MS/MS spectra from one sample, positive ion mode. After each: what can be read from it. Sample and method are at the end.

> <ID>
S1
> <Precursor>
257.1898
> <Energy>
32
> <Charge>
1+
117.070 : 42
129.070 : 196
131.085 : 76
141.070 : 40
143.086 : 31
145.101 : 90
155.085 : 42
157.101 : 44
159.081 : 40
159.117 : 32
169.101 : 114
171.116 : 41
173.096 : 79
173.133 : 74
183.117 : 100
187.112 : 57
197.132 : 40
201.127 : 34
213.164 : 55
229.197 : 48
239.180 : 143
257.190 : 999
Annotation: Composition C18H25O+; not identified further. Elutes at 12.2 min.
Peaks: 257.190 C18H25O+ (precursor); 239.180 C18H23+ (loss of H2O); 213.164 C16H21+ (loss of C2H4O); 201.127 C14H17O+ (loss of C4H8); 197.132 C15H17+ (loss of C3H8O); 187.112 C13H15O+ (loss of C5H10); 183.117 C14H15+ (loss of C4H10O); 173.133 C13H17+ (loss of C5H8O); 173.096 C12H13O+ (loss of C6H12); 171.116 C13H15+ (loss of C5H10O); 169.101 C13H13+ (loss of C5H12O); 159.117 C12H15+ (loss of C6H10O); 159.081 C11H11O+ (loss of C7H14); 157.101 C12H13+ (loss of C6H12O); 155.085 C12H11+ (loss of C6H14O); 145.101 C11H13+ (loss of C7H12O); 143.086 C11H11+ (loss of C7H14O); 141.070 C11H9+ (loss of C7H16O); 131.085 C10H11+ (loss of C8H14O); 129.070 C10H9+ (loss of C8H16O); 117.070 C9H9+ (loss of C9H16O)

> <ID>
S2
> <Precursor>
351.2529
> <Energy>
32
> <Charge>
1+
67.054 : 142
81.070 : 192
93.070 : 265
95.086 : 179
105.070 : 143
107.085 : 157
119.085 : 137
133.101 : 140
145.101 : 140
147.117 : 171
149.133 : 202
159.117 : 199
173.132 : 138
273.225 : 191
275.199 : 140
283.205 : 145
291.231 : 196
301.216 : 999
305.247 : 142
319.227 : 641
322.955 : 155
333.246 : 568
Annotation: Composition C21H35O4+; not identified further. Elutes at 12.1 min.
Peaks: 319.227 C20H31O3+ (loss of CH4O); 305.247 C20H33O2+ (loss of CH2O2); 301.216 C20H29O2+ (loss of CH6O2); 173.132 C13H17+ (loss of C8H18O4); 159.117 C12H15+ (loss of C9H20O4); 149.133 C11H17+; 147.117 C11H15+; 145.101 C11H13+; 133.101 C10H13+; 119.085 C9H11+; 107.085 C8H11+; 105.070 C8H9+; 95.086 C7H11+; 93.070 C7H9+; 81.070 C6H9+; 67.054 C5H7+

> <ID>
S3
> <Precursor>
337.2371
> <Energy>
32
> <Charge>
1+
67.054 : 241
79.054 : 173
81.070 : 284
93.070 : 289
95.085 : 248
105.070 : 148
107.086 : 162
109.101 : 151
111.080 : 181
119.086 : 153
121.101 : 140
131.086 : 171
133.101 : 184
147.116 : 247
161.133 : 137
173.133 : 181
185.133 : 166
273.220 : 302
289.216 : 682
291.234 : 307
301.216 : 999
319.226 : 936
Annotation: Composition C20H33O4+; not identified further. Elutes at 12.1 min.
Peaks: 319.226 C20H31O3+ (loss of H2O); 301.216 C20H29O2+ (loss of 2 H2O); 289.216 C19H29O2+ (loss of CH4O2); 185.133 C14H17+ (loss of C6H16O4); 173.133 C13H17+ (loss of C7H16O4); 161.133 C12H17+ (loss of C8H16O4); 147.116 C11H15+ (loss of C9H18O4); 133.101 C10H13+; 131.086 C10H11+; 121.101 C9H13+; 119.086 C9H11+; 111.080 C7H11O+; 109.101 C8H13+; 107.086 C8H11+; 105.070 C8H9+; 95.085 C7H11+; 93.070 C7H9+; 81.070 C6H9+; 79.054 C6H7+; 67.054 C5H7+

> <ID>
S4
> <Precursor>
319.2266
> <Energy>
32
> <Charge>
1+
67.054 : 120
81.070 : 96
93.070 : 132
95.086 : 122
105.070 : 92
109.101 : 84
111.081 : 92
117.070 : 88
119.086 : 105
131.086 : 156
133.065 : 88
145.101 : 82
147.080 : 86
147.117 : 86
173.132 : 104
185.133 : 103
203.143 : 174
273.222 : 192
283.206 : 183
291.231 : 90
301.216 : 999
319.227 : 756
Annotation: Composition C20H31O3+; not identified further. Elutes at 12.1 min.
Peaks: 319.227 C20H31O3+ (precursor); 301.216 C20H29O2+ (loss of H2O); 283.206 C20H27O+ (loss of 2 H2O); 273.222 C19H29O+ (loss of CH2O2); 203.143 C14H19O+ (loss of C6H12O2); 185.133 C14H17+ (loss of C6H14O3); 173.132 C13H17+ (loss of C7H14O3); 147.117 C11H15+ (loss of C9H16O3); 147.080 C10H11O+ (loss of C10H20O2); 145.101 C11H13+ (loss of C9H18O3); 133.065 C9H9O+ (loss of C11H22O2); 131.086 C10H11+ (loss of C10H20O3); 119.086 C9H11+; 117.070 C9H9+; 111.081 C7H11O+; 109.101 C8H13+; 105.070 C8H9+; 95.086 C7H11+; 93.070 C7H9+; 81.070 C6H9+; 67.054 C5H7+

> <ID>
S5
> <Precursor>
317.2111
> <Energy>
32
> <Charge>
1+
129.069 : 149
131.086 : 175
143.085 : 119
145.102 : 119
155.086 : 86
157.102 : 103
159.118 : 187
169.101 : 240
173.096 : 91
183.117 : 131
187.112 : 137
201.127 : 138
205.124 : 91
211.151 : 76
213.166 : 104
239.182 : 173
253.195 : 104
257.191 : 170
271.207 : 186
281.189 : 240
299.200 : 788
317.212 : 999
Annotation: Composition C20H29O3+; not identified further. Elutes at 12.1 min.
Peaks: 317.212 C20H29O3+ (precursor); 299.200 C20H27O2+ (loss of H2O); 281.189 C20H25O+ (loss of 2 H2O); 257.191 C18H25O+ (loss of C2H4O2); 253.195 C19H25+ (loss of CH2O2 + H2O); 201.127 C14H17O+ (loss of C6H12O2); 187.112 C13H15O+ (loss of C7H14O2); 183.117 C14H15+ (loss of C6H14O3); 173.096 C12H13O+ (loss of C8H16O2); 169.101 C13H13+ (loss of C7H16O3); 159.118 C12H15+ (loss of C8H14O3); 157.102 C12H13+ (loss of C8H16O3); 155.086 C12H11+ (loss of C8H18O3); 145.102 C11H13+ (loss of C9H16O3); 143.085 C11H11+ (loss of C9H18O3); 131.086 C10H11+ (loss of C10H18O3); 129.069 C10H9+ (loss of C10H20O3)

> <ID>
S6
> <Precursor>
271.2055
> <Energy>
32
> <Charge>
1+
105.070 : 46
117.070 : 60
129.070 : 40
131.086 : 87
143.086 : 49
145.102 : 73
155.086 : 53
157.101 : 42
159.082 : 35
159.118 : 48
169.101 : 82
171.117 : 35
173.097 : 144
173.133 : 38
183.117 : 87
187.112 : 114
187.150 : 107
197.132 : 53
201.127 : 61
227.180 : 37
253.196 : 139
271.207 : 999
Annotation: Composition C19H27O+; not identified further. May be an in-source fragment. Elutes at 12.2 min.
Peaks: 271.207 C19H27O+ (precursor); 253.196 C19H25+ (loss of H2O); 227.180 C17H23+ (loss of C2H4O); 201.127 C14H17O+ (loss of C5H10); 197.132 C15H17+ (loss of C4H10O); 187.112 C13H15O+ (loss of C6H12); 183.117 C14H15+ (loss of C5H12O); 173.133 C13H17+ (loss of C6H10O); 173.097 C12H13O+ (loss of C7H14); 171.117 C13H15+ (loss of C6H12O); 169.101 C13H13+ (loss of C6H14O); 159.118 C12H15+ (loss of C7H12O); 159.082 C11H11O+ (loss of C8H16); 157.101 C12H13+ (loss of C7H14O); 155.086 C12H11+ (loss of C7H16O); 145.102 C11H13+ (loss of C8H14O); 143.086 C11H11+ (loss of C8H16O); 131.086 C10H11+ (loss of C9H16O); 129.070 C10H9+ (loss of C9H18O); 117.070 C9H9+ (loss of C10H18O); 105.070 C8H9+ (loss of C11H18O)

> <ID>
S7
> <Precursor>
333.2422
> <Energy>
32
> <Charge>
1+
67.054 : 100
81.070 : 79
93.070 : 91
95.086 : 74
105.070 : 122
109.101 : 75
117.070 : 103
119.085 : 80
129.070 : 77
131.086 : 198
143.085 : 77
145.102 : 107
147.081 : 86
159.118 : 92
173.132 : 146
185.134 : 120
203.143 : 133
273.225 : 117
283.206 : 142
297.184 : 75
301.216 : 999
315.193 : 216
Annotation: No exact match. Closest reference: Prostaglandin A1, CCCCCC(O)C=CC1C=CC(=O)C1CCCCCCC(=O)O ([M+H-H2O]+ 319.2268), shifted by +14.0157 (+CH2). That gives C21H33O3+. Most simply one more CH2 (methylated form or homolog), position undetermined. Treat the relationship as a lead only. Possibly an in-source product of S2. Elutes at 12.1 min.
Peaks: 301.216 C20H29O2+ (loss of CH4O); 283.206 C20H27O+ (loss of CH6O2); 203.143 C14H19O+ (loss of C7H14O2); 185.134 C14H17+ (loss of C7H16O3); 173.132 C13H17+ (loss of C8H16O3); 159.118 C12H15+ (loss of C9H18O3); 147.081 C10H11O+ (loss of C11H22O2); 145.102 C11H13+ (loss of C10H20O3); 143.085 C11H11+ (loss of C10H22O3); 131.086 C10H11+; 129.070 C10H9+; 119.085 C9H11+; 117.070 C9H9+; 109.101 C8H13+; 105.070 C8H9+; 95.086 C7H11+; 93.070 C7H9+; 81.070 C6H9+; 67.054 C5H7+

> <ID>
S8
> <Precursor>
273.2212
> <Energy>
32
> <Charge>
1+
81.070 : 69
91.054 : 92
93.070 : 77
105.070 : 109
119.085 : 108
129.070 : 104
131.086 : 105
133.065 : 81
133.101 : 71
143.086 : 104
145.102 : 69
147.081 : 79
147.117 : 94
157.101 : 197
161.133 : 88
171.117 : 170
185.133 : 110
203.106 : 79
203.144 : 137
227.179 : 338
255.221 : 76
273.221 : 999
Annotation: Composition C19H29O+; not identified further. Elutes at 12.1 min.
Peaks: 273.221 C19H29O+ (precursor); 227.179 C17H23+ (loss of C2H6O); 185.133 C14H17+ (loss of C5H12O); 171.117 C13H15+ (loss of C6H14O); 161.133 C12H17+ (loss of C7H12O); 157.101 C12H13+ (loss of C7H16O); 147.117 C11H15+ (loss of C8H14O); 147.081 C10H11O+ (loss of C9H18); 145.102 C11H13+ (loss of C8H16O); 143.086 C11H11+ (loss of C8H18O); 133.101 C10H13+ (loss of C9H16O); 133.065 C9H9O+ (loss of C10H20); 131.086 C10H11+ (loss of C9H18O); 129.070 C10H9+ (loss of C9H20O); 119.085 C9H11+ (loss of C10H18O); 105.070 C8H9+ (loss of C11H20O); 93.070 C7H9+ (loss of C12H20O); 91.054 C7H7+ (loss of C12H22O); 81.070 C6H9+ (loss of C13H20O)

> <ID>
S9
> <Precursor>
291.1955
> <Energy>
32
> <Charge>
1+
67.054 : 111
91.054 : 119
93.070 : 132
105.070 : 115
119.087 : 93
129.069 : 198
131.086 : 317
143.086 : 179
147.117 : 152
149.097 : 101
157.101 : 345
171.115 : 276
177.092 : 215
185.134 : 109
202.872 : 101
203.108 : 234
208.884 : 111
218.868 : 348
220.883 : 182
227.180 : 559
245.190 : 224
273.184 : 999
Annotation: Composition C18H27O3+; not identified further. Elutes at 12.1 min.
Peaks: 273.184 C18H25O2+ (loss of H2O); 245.190 C17H25O+ (loss of CH2O2); 227.180 C17H23+ (loss of CH2O2 + H2O); 203.108 C13H15O2+ (loss of C5H12O); 177.092 C11H13O2+ (loss of C7H14O); 157.101 C12H13+ (loss of C6H14O3); 149.097 C10H13O+ (loss of C8H14O2); 147.117 C11H15+ (loss of C7H12O3); 143.086 C11H11+ (loss of C7H16O3); 131.086 C10H11+ (loss of C8H16O3); 129.069 C10H9+ (loss of C8H18O3); 119.087 C9H11+ (loss of C9H16O3); 105.070 C8H9+ (loss of C10H18O3); 93.070 C7H9+ (loss of C11H18O3); 91.054 C7H7+; 67.054 C5H7+

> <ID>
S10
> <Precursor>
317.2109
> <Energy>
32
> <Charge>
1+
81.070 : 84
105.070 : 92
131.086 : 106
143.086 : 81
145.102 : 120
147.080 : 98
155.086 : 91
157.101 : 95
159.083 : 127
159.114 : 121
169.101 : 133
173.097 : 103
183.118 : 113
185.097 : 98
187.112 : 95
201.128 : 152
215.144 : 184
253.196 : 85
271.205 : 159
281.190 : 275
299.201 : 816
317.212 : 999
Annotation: Composition C20H29O3+; not identified further. May be an in-source fragment. Elutes at 12.2 min.
Peaks: 317.212 C20H29O3+ (precursor); 299.201 C20H27O2+ (loss of H2O); 281.190 C20H25O+ (loss of 2 H2O); 271.205 C19H27O+ (loss of CH2O2); 253.196 C19H25+ (loss of CH2O2 + H2O); 215.144 C15H19O+ (loss of C5H10O2); 201.128 C14H17O+ (loss of C6H12O2); 187.112 C13H15O+ (loss of C7H14O2); 185.097 C13H13O+ (loss of C7H16O2); 183.118 C14H15+ (loss of C6H14O3); 173.097 C12H13O+ (loss of C8H16O2); 169.101 C13H13+ (loss of C7H16O3); 157.101 C12H13+ (loss of C8H16O3); 155.086 C12H11+ (loss of C8H18O3); 147.080 C10H11O+ (loss of C10H18O2); 145.102 C11H13+ (loss of C9H16O3); 143.086 C11H11+ (loss of C9H18O3); 131.086 C10H11+ (loss of C10H18O3); 105.070 C8H9+; 81.070 C6H9+

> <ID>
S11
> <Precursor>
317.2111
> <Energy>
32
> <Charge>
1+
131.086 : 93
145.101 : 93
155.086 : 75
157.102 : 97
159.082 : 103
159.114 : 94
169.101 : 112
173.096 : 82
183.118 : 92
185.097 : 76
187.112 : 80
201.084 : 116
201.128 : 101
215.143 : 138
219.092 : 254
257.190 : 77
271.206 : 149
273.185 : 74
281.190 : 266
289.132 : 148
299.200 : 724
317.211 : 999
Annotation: Composition C20H29O3+; not identified further. Elutes at 12.3 min.
Peaks: 317.211 C20H29O3+ (precursor); 299.200 C20H27O2+ (loss of H2O); 281.190 C20H25O+ (loss of 2 H2O); 273.185 C18H25O2+ (loss of C2H4O); 271.206 C19H27O+ (loss of CH2O2); 257.190 C18H25O+ (loss of C2H4O2); 215.143 C15H19O+ (loss of C5H10O2); 201.128 C14H17O+ (loss of C6H12O2); 187.112 C13H15O+ (loss of C7H14O2); 185.097 C13H13O+ (loss of C7H16O2); 173.096 C12H13O+ (loss of C8H16O2); 169.101 C13H13+ (loss of C7H16O3); 157.102 C12H13+ (loss of C8H16O3); 155.086 C12H11+ (loss of C8H18O3); 145.101 C11H13+ (loss of C9H16O3); 131.086 C10H11+ (loss of C10H18O3)
Possible structures (probability): Prostaglandin E2, CCCCCC(O)C=CC1C(O)CC(=O)C1CC=CCCCC(=O)O as [M+H-2H2O]+: 30%; Prostaglandin J2, CCCCCC(O)C=CC1C(=O)C=CC1CC=CCCCC(=O)O as [M+H-H2O]+: 20%; CCCCCC=CC=C1C(=O)CC(O)C1CC=CCCCC(=O)O as [M+H-H2O]+: 17%; none of these: 33%

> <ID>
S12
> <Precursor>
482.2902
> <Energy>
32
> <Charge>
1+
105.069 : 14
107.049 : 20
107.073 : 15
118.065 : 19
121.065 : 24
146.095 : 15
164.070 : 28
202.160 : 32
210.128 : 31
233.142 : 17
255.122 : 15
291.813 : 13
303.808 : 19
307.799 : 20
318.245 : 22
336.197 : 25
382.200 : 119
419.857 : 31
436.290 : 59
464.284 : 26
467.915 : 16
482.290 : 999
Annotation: Composition C29H40NO5+; not identified further. Elutes at 12.2 min.
Peaks: 482.290 C29H40NO5+ (precursor); 382.200 C23H28NO4+ (loss of C6H12O); 233.142 C14H19NO2+•; 210.128 C15H16N+; 202.160 C14H20N+; 164.070 C9H10NO2+; 121.065 C8H9O+; 118.065 C8H8N+; 107.073 C7H9N+•; 107.049 C7H7O+; 105.069 C8H9+

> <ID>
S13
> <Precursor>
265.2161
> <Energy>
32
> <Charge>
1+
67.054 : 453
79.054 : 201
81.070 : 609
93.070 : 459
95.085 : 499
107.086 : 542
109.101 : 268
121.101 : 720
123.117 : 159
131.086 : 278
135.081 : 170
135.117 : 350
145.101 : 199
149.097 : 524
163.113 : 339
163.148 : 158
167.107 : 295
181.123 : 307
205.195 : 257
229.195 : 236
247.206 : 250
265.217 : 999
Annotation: Composition C17H29O2+; not identified further. Elutes at 12.2 min.
Peaks: 265.217 C17H29O2+ (precursor); 247.206 C17H27O+ (loss of H2O); 229.195 C17H25+ (loss of 2 H2O); 205.195 C15H25+ (loss of C2H4O2); 181.123 C11H17O2+ (loss of C6H12); 167.107 C10H15O2+ (loss of C7H14); 163.148 C12H19+ (loss of C5H10O2); 163.113 C11H15O+ (loss of C6H14O); 149.097 C10H13O+ (loss of C7H16O); 145.101 C11H13+ (loss of C6H16O2); 135.117 C10H15+ (loss of C7H14O2); 135.081 C9H11O+ (loss of C8H18O); 131.086 C10H11+ (loss of C7H18O2); 123.117 C9H15+ (loss of C8H14O2); 121.101 C9H13+ (loss of C8H16O2); 109.101 C8H13+ (loss of C9H16O2); 107.086 C8H11+ (loss of C9H18O2); 95.085 C7H11+ (loss of C10H18O2); 93.070 C7H9+ (loss of C10H20O2); 81.070 C6H9+ (loss of C11H20O2); 79.054 C6H7+ (loss of C11H22O2); 67.054 C5H7+ (loss of C12H22O2)

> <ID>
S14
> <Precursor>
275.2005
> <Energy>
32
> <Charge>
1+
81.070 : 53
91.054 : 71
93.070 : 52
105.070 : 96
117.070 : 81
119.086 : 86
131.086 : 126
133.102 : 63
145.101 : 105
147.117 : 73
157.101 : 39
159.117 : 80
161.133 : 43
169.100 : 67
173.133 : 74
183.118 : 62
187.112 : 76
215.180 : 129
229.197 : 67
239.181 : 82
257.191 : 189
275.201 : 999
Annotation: Composition C18H27O2+; not identified further. Elutes at 12.2 min.
Peaks: 275.201 C18H27O2+ (precursor); 257.191 C18H25O+ (loss of H2O); 215.180 C16H23+ (loss of C2H4O2); 187.112 C13H15O+ (loss of C5H12O); 173.133 C13H17+ (loss of C5H10O2); 161.133 C12H17+ (loss of C6H10O2); 159.117 C12H15+ (loss of C6H12O2); 157.101 C12H13+ (loss of C6H14O2); 147.117 C11H15+ (loss of C7H12O2); 145.101 C11H13+ (loss of C7H14O2); 133.102 C10H13+ (loss of C8H14O2); 131.086 C10H11+ (loss of C8H16O2); 119.086 C9H11+ (loss of C9H16O2); 117.070 C9H9+ (loss of C9H18O2); 105.070 C8H9+ (loss of C10H18O2); 93.070 C7H9+ (loss of C11H18O2); 91.054 C7H7+ (loss of C11H20O2); 81.070 C6H9+ (loss of C12H18O2)

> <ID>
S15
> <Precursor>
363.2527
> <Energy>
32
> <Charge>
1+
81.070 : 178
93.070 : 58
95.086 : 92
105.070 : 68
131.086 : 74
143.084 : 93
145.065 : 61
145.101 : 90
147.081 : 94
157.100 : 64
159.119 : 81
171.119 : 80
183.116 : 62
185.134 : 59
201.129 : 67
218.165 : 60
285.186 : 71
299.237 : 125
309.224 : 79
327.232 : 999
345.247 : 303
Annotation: Composition C22H35O4+; not identified further. Elutes at 12.2 min.
Peaks: 327.232 C22H31O2+ (loss of 2 H2O); 299.237 C21H31O+ (loss of CH2O2 + H2O); 285.186 C19H25O2+ (loss of C3H10O2); 147.081 C10H11O+; 145.101 C11H13+; 145.065 C10H9O+; 131.086 C10H11+; 105.070 C8H9+; 95.086 C7H11+; 93.070 C7H9+; 81.070 C6H9+

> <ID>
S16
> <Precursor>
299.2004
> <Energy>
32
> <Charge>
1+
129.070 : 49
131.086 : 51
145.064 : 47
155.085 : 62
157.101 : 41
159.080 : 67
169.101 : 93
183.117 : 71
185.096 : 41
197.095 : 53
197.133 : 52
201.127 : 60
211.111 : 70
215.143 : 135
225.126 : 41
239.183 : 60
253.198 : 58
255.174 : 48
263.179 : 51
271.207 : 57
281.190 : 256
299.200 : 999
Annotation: Composition C20H27O2+; not identified further. May be an in-source fragment. Possibly an in-source product of S10. Elutes at 12.2 min.
Peaks: 299.200 C20H27O2+ (precursor); 281.190 C20H25O+ (loss of H2O); 263.179 C20H23+ (loss of 2 H2O); 255.174 C18H23O+ (loss of C2H4O); 215.143 C15H19O+ (loss of C5H8O); 211.111 C15H15O+ (loss of C5H12O); 201.127 C14H17O+ (loss of C6H10O); 197.133 C15H17+ (loss of C5H10O2); 197.095 C14H13O+ (loss of C6H14O); 185.096 C13H13O+ (loss of C7H14O); 183.117 C14H15+ (loss of C6H12O2); 169.101 C13H13+ (loss of C7H14O2); 159.080 C11H11O+ (loss of C9H16O); 157.101 C12H13+ (loss of C8H14O2); 155.085 C12H11+ (loss of C8H16O2); 145.064 C10H9O+ (loss of C10H18O); 131.086 C10H11+ (loss of C10H16O2); 129.070 C10H9+ (loss of C10H18O2)

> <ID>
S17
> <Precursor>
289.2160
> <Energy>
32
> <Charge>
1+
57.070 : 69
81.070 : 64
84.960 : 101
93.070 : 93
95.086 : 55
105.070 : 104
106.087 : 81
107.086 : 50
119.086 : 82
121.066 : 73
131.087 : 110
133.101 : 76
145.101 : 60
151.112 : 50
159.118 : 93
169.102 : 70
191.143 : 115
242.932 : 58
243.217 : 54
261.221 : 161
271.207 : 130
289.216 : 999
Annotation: Composition C19H29O2+; not identified further. Elutes at 12.2 min.
Peaks: 289.216 C19H29O2+ (precursor); 271.207 C19H27O+ (loss of H2O); 261.221 C18H29O+ (loss of CO); 191.143 C13H19O+ (loss of C6H10O); 151.112 C10H15O+ (loss of C9H14O); 145.101 C11H13+ (loss of C8H16O2); 133.101 C10H13+ (loss of C9H16O2); 121.066 C8H9O+ (loss of C11H20O); 119.086 C9H11+ (loss of C10H18O2); 107.086 C8H11+ (loss of C11H18O2); 105.070 C8H9+ (loss of C11H20O2); 95.086 C7H11+ (loss of C12H18O2); 93.070 C7H9+ (loss of C12H20O2); 81.070 C6H9+; 57.070 C4H9+
Possible structures for C19H28O2 [M+H]+ (probability): Brassicicene Q, CC(C)C1=C2CC(O)C(C)C3=C(CC2(C)CC1)C(=O)CC3: 4%; Benorterone, CC12CCC(=O)C=C1CC1C2CCC2(C)C1CCC2(C)O: 4%; CC12CC(=O)C=C1CCC1C2CCC2(C)C1CCC2(C)O: 3%; none of these: 89%

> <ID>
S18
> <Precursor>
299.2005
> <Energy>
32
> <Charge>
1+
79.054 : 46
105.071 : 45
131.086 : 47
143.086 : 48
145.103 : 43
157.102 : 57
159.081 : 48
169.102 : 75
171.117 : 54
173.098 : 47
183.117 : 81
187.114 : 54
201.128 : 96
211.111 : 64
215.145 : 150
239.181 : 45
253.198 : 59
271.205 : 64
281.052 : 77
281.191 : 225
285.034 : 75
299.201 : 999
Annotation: Composition C20H27O2+; not identified further. Elutes at 12.3 min.
Peaks: 299.201 C20H27O2+ (precursor); 281.191 C20H25O+ (loss of H2O); 211.111 C15H15O+ (loss of C5H12O); 201.128 C14H17O+ (loss of C6H10O); 183.117 C14H15+ (loss of C6H12O2); 171.117 C13H15+ (loss of C7H12O2); 169.102 C13H13+ (loss of C7H14O2); 159.081 C11H11O+ (loss of C9H16O); 143.086 C11H11+ (loss of C9H16O2); 131.086 C10H11+ (loss of C10H16O2); 105.071 C8H9+ (loss of C12H18O2); 79.054 C6H7+
Possible structures for C20H30O4 [M+H-2H2O]+ (probability): Prostaglandin J2, CCCCCC(O)C=CC1C(=O)C=CC1CC=CCCCC(=O)O: 12%; none of these: 88%

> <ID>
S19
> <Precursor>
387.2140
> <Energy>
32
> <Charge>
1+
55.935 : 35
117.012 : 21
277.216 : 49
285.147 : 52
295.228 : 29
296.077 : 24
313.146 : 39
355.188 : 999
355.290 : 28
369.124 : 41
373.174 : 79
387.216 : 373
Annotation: Composition C21H32NaO5+; not identified further. Elutes at 12.2 min.
Peaks: 387.216 C21H32NaO5+ (precursor); 355.188 C20H28NaO4+ (loss of CH4O); 285.147 C16H22NaO3+ (loss of C5H10O2); 277.216 C18H29O2+ (loss of C3H3NaO3)

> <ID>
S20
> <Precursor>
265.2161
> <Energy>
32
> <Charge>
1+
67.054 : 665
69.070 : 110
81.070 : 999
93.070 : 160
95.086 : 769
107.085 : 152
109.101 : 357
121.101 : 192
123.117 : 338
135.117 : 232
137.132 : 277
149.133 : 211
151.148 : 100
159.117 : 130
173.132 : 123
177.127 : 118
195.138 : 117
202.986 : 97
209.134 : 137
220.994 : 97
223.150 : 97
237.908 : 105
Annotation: Composition C17H29O2+; not identified further. Elutes at 12.1 min.
Peaks: 195.138 C12H19O2+ (loss of C5H10); 177.127 C12H17O+ (loss of C5H12O); 151.148 C11H19+ (loss of C6H10O2); 149.133 C11H17+ (loss of C6H12O2); 137.132 C10H17+ (loss of C7H12O2); 135.117 C10H15+ (loss of C7H14O2); 123.117 C9H15+ (loss of C8H14O2); 121.101 C9H13+ (loss of C8H16O2); 109.101 C8H13+ (loss of C9H16O2); 107.085 C8H11+ (loss of C9H18O2); 95.086 C7H11+ (loss of C10H18O2); 93.070 C7H9+ (loss of C10H20O2); 81.070 C6H9+ (loss of C11H20O2); 69.070 C5H9+ (loss of C12H20O2); 67.054 C5H7+ (loss of C12H22O2)

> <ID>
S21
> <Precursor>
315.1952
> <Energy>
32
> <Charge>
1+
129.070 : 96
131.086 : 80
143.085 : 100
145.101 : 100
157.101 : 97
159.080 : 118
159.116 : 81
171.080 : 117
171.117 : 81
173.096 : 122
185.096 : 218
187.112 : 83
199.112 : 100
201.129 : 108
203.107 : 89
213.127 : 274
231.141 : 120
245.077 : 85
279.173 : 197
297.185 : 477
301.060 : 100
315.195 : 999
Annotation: Composition C20H27O3+; not identified further. May be an in-source fragment. Elutes at 12.2 min.
Peaks: 315.195 C20H27O3+ (precursor); 297.185 C20H25O2+ (loss of H2O); 213.127 C15H17O+ (loss of C5H10O2); 203.107 C13H15O2+ (loss of C7H12O); 199.112 C14H15O+ (loss of C6H12O2); 187.112 C13H15O+ (loss of C7H12O2); 185.096 C13H13O+ (loss of C7H14O2); 173.096 C12H13O+ (loss of C8H14O2); 171.117 C13H15+ (loss of C7H12O3); 171.080 C12H11O+ (loss of C8H16O2); 159.116 C12H15+ (loss of C8H12O3); 159.080 C11H11O+ (loss of C9H16O2); 157.101 C12H13+ (loss of C8H14O3); 145.101 C11H13+ (loss of C9H14O3); 143.085 C11H11+ (loss of C9H16O3); 131.086 C10H11+ (loss of C10H16O3); 129.070 C10H9+ (loss of C10H18O3)

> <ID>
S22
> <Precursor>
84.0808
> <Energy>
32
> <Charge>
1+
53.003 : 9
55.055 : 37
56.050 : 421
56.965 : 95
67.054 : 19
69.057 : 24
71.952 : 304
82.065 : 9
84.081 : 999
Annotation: Composition C5H10N+; not identified further. Elutes at 12.1 min.
Peaks: 84.081 C5H10N+ (precursor); 67.054 C5H7+ (loss of NH3); 56.050 C3H6N+ (loss of C2H4); 55.055 C4H7+ (loss of CH3N)
Possible structures (probability): Prolinol, OCC1CCCN1 as [M+H-H2O]+: 18%; piperidin-3-ol, OC1CCCNC1 as [M+H-H2O]+: 10%; Tetrahydropyridine, C1=CNCCC1 as [M+H]+: 5%; none of these: 67%

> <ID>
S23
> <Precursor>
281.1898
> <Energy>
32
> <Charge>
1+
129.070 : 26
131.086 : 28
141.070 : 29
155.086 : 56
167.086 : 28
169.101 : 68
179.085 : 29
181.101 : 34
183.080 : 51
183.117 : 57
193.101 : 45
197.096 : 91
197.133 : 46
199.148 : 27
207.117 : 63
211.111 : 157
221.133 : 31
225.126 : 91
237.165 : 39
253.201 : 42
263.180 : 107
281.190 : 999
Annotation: Composition C20H25O+; not identified further. Elutes at 12.2 min.
Peaks: 281.190 C20H25O+ (precursor); 263.180 C20H23+ (loss of H2O); 237.165 C18H21+ (loss of C2H4O); 221.133 C17H17+ (loss of C3H8O); 211.111 C15H15O+ (loss of C5H10); 207.117 C16H15+ (loss of C4H10O); 199.148 C15H19+ (loss of C5H6O); 197.133 C15H17+ (loss of C5H8O); 197.096 C14H13O+ (loss of C6H12); 193.101 C15H13+ (loss of C5H12O); 183.117 C14H15+ (loss of C6H10O); 183.080 C13H11O+ (loss of C7H14); 181.101 C14H13+ (loss of C6H12O); 179.085 C14H11+ (loss of C6H14O); 169.101 C13H13+ (loss of C7H12O); 167.086 C13H11+ (loss of C7H14O); 155.086 C12H11+ (loss of C8H14O); 141.070 C11H9+ (loss of C9H16O); 131.086 C10H11+ (loss of C10H14O); 129.070 C10H9+ (loss of C10H16O)

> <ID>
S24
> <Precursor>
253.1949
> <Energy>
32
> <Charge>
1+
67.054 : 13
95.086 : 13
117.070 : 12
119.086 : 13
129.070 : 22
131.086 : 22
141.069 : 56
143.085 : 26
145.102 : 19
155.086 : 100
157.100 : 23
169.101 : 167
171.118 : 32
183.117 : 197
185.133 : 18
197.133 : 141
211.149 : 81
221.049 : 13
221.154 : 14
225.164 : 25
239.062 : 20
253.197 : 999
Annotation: Composition C19H25+; not identified further. Elutes at 12.2 min.
Peaks: 253.197 C19H25+ (precursor); 225.164 C17H21+ (loss of C2H4); 211.149 C16H19+ (loss of C3H6); 197.133 C15H17+ (loss of C4H8); 185.133 C14H17+ (loss of C5H8); 183.117 C14H15+ (loss of C5H10); 171.118 C13H15+ (loss of C6H10); 169.101 C13H13+ (loss of C6H12); 157.100 C12H13+ (loss of C7H12); 155.086 C12H11+ (loss of C7H14); 145.102 C11H13+ (loss of C8H12); 143.085 C11H11+ (loss of C8H14); 141.069 C11H9+ (loss of C8H16); 131.086 C10H11+ (loss of C9H14); 129.070 C10H9+ (loss of C9H16); 119.086 C9H11+ (loss of C10H14); 117.070 C9H9+ (loss of C10H16); 95.086 C7H11+ (loss of C12H14); 67.054 C5H7+ (loss of C14H18)

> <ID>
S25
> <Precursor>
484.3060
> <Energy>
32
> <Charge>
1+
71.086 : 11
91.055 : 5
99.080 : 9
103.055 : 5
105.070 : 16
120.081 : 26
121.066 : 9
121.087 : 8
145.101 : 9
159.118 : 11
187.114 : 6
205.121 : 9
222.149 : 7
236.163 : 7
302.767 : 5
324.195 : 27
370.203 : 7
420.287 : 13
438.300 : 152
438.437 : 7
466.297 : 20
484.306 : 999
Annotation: Composition C29H42NO5+; not identified further. Elutes at 12.2 min.
Peaks: 484.306 C29H42NO5+ (precursor); 466.297 C29H40NO4+ (loss of H2O); 438.300 C28H40NO3+ (loss of CH2O2); 370.203 C22H28NO4+ (loss of C7H14O); 324.195 C21H26NO2+ (loss of C8H16O3); 222.149 C13H20NO2+; 159.118 C12H15+; 145.101 C11H13+; 121.087 C5H13O3+; 120.081 C8H10N+; 105.070 C8H9+; 99.080 C6H11O+; 71.086 C5H11+

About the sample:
Organism: Homo sapiens
MS platform: Thermo Q Exactive HF-X Orbitrap
Birth outcome: Not-live birth
Clinical group: normal semen quality
Material: seminal plasma
Run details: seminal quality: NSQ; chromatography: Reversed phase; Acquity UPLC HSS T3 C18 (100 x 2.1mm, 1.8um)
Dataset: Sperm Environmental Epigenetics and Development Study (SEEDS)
